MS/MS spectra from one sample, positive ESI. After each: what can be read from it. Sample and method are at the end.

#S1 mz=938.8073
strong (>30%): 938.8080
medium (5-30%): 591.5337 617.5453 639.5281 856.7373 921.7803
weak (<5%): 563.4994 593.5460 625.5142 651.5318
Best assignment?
Level 4: C60H108NO6+. RT 10.6 min.
Peaks:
856.7373 = C54H98NO6+ (loss of C6H10)
651.5318 = C43H71O4+
591.5337 = C38H71O4+

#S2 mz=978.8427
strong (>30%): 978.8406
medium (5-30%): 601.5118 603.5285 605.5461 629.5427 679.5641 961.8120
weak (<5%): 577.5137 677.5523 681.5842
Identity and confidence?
Formula only (level 4): ion C63H112NO6+; adduct uncertain. RT 10.7 min.
Peaks:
978.8406 = precursor
681.5842 = C45H77O4+
679.5641 = C45H75O4+
677.5523 = C45H73O4+

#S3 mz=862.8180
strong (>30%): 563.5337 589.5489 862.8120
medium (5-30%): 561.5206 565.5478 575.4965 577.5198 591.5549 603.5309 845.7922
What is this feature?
Level 4: C55H108NO5+. RT 11.1 min.
Peaks:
845.7922 = C55H105O5+ (loss of NH3)
577.5198 = C37H69O4+

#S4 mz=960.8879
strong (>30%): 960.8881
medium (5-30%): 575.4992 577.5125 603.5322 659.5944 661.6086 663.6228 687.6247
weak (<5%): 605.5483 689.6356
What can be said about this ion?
Level 4: C61H118NO6+. RT 11.4 min.
Peaks:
960.8881 = precursor
687.6247 = C45H83O4+
659.5944 = C43H79O4+
605.5483 = C39H73O4+
603.5322 = C39H71O4+

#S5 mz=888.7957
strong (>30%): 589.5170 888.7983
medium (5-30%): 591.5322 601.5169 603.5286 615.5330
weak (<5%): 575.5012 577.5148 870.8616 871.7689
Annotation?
Composition C56H106NO6+; not identified further. RT 10.6 min.
Peaks:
888.7983 = precursor
615.5330 = C40H71O4+
601.5169 = C39H69O4+
591.5322 = C38H71O4+
589.5170 = C38H69O4+
575.5012 = C37H67O4+

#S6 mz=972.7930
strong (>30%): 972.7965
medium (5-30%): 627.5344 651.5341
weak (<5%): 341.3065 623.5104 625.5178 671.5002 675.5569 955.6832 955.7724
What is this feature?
Lipid: TG 60:10 (C63H102O6, [M+NH4]+). Only the total of carbons and double bonds is known. RT 10.4 min.
Peaks:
972.7965 = precursor
955.7724 = C63H103O6+ (loss of NH3)
675.5569 = C42H75O6+
671.5002 = C45H67O4+
651.5341 = C43H71O4+
627.5344 = C41H71O4+
625.5178 = C41H69O4+
623.5104 = C41H67O4+
341.3065 = C21H41O3+

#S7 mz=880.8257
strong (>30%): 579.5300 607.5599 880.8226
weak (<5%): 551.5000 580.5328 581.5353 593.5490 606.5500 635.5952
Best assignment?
Precursor ion composition C55H110NO6+; no structure assigned. RT 11.1 min.

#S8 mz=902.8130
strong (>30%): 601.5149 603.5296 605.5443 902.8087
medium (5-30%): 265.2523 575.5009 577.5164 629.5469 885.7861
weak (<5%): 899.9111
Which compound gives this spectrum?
Formula only (level 4): ion C57H108NO6+; adduct uncertain. RT 10.7 min.
Peaks:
885.7861 = C57H105O6+ (loss of NH3)
629.5469 = C41H73O4+
577.5164 = C37H69O4+
575.5009 = C37H67O4+
265.2523 = C18H33O+

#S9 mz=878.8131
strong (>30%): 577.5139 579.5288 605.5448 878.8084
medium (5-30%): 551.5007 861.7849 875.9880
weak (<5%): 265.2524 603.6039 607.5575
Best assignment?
The ion is best explained as C55H108NO6+. RT 10.8 min.
Peaks:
551.5007 = C35H67O4+
265.2524 = C18H33O+

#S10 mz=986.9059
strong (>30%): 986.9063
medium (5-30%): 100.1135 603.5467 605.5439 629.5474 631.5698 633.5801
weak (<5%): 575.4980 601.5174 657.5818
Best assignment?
Composition C63H120NO6+; not identified further. RT 10.9 min.
Peaks:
986.9063 = precursor
657.5818 = C43H77O4+
633.5801 = C41H77O4+
631.5698 = C41H75O4+
629.5474 = C41H73O4+
601.5174 = C39H69O4+

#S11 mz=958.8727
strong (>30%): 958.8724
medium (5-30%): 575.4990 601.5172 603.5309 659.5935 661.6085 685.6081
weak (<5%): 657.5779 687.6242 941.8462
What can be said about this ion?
Formula only (level 4): ion C61H116NO6+; adduct uncertain. RT 11.2 min.
Peaks:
958.8724 = precursor
659.5935 = C43H79O4+
657.5779 = C43H77O4+
601.5172 = C39H69O4+

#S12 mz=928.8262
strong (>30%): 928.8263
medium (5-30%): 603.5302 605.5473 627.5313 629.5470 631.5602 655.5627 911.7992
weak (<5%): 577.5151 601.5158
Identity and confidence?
Precursor ion composition C59H110NO6+; no structure assigned. RT 10.8 min.
Peaks:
928.8263 = precursor
655.5627 = C43H75O4+
629.5470 = C41H73O4+
627.5313 = C41H71O4+
605.5473 = C39H73O4+
601.5158 = C39H69O4+

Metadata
Sample origin: Homo sapiens
This injection: treatment: aromatase inhibitor therapy; method: positive mode; time: 3 months; clinical group: no significant arthralgia, stayed on therapy; material: serum
Data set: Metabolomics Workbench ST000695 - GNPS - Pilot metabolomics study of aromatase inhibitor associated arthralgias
